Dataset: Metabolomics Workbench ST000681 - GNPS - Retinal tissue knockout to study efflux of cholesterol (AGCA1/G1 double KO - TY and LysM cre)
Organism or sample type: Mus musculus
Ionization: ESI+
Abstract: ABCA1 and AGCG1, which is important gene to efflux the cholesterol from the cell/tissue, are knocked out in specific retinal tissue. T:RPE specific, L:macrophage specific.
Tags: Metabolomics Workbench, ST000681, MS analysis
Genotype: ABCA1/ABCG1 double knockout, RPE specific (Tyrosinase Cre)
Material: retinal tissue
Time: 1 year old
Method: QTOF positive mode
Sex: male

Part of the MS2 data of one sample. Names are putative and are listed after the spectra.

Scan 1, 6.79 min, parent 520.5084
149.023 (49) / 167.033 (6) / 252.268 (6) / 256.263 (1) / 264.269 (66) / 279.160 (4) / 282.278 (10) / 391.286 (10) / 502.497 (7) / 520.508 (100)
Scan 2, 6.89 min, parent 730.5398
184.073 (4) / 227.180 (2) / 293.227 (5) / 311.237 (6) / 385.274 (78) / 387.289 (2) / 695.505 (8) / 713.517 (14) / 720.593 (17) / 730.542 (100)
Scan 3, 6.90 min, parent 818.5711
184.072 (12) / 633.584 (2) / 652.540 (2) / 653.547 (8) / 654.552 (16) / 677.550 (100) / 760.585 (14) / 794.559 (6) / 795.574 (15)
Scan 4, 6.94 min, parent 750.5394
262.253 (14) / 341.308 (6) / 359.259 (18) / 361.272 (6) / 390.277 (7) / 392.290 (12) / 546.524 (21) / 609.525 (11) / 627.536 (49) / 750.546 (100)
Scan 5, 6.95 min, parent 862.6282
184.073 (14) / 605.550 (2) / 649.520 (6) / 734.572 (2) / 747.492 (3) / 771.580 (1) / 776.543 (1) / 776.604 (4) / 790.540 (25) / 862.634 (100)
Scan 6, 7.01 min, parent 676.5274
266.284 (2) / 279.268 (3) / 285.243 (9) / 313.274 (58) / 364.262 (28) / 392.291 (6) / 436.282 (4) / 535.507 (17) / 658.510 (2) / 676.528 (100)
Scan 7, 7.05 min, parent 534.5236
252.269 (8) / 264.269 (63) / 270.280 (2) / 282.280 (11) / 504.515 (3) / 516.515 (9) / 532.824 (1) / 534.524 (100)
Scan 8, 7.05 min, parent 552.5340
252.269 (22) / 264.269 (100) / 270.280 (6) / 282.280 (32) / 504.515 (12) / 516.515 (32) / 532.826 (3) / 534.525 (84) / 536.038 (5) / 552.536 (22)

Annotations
1 (520.5084): Ion formula C34H66NO2+; adduct and structure open. Class: Sphingolipids.
Fragment ions: m/z 520.508 C34H66NO2+ (precursor); m/z 502.497 C34H64NO+ (loss of H2O); m/z 282.278 C18H36NO+; m/z 264.269 C18H34N+; m/z 252.268 C17H34N+
2 (730.5398): DG 22:6_22:6, C47H68O5, [M+NH4]+; diacylglycerol by its class-specific fragments. Chain lengths come from the fragments; sn-positions and double-bond positions are open.
Fragment ions: m/z 730.542 C47H72NO5+ (precursor); m/z 713.517 C47H69O5+ (loss of NH3); m/z 695.505 C47H67O4+ (loss of H2O + NH3); m/z 385.274 C25H37O3+; m/z 311.237 C22H31O+; m/z 293.227 C22H29+
3 (818.5711): Ion formula C47H81NO8P+; adduct and structure open. Class: Glycerophospholipids.
Fragment ions: m/z 677.550 C45H73O4+; m/z 184.072 C5H15NO4P+
4 (750.5394): Ion C43H77NO7P+, likely [M+H]+ of C43H76NO7P; structure open. Class: Glycerophospholipids.
Fragment ions: m/z 750.546 C43H77NO7P+ (precursor); m/z 627.536 C41H71O4+; m/z 609.525 C41H69O3+; m/z 546.524 C36H68NO2+; m/z 392.290 C20H43NO4P+; m/z 361.272 C23H37O3+; m/z 359.259 C23H35O3+; m/z 262.253 C18H32N+
5 (862.6282): phosphatidylcholine; PC 42:6; C50H88NO8P; [M+H]+.
Fragment ions: m/z 862.634 C50H89NO8P+ (precursor); m/z 790.540 C45H77NO8P+ (loss of C5H12); m/z 747.492 C43H72O8P+; m/z 605.550 C39H73O4+; m/z 184.073 C5H15NO4P+
6 (676.5274): Tentative: PE O-32:1 (C37H74NO7P, [M+H]+). Class: ether phosphatidylethanolamine.
Fragment ions: m/z 676.528 C37H75NO7P+ (precursor); m/z 392.291 C20H43NO4P+; m/z 313.274 C19H37O3+; m/z 285.243 C17H33O3+; m/z 266.284 C18H36N+
7 (534.5236): Ion formula C35H68NO2+; adduct and structure open. Class: Sphingolipids.
Fragment ions: m/z 534.524 C35H68NO2+ (precursor); m/z 516.515 C35H66NO+ (loss of H2O); m/z 504.515 C34H66NO+ (loss of CH2O); m/z 282.280 C18H36NO+; m/z 264.269 C18H34N+; m/z 252.269 C17H34N+
8 (552.5340): Cer 18:1;O2/17:0, C35H69NO3, [M+H]+; ceramide by its class-specific fragments. Double-bond positions are not determined.
Fragment ions: m/z 552.536 C35H70NO3+ (precursor); m/z 534.525 C35H68NO2+ (loss of H2O); m/z 516.515 C35H66NO+ (loss of 2 H2O); m/z 504.515 C34H66NO+ (loss of CH4O2); m/z 282.280 C18H36NO+; m/z 270.280 C17H36NO+; m/z 264.269 C18H34N+; m/z 252.269 C17H34N+
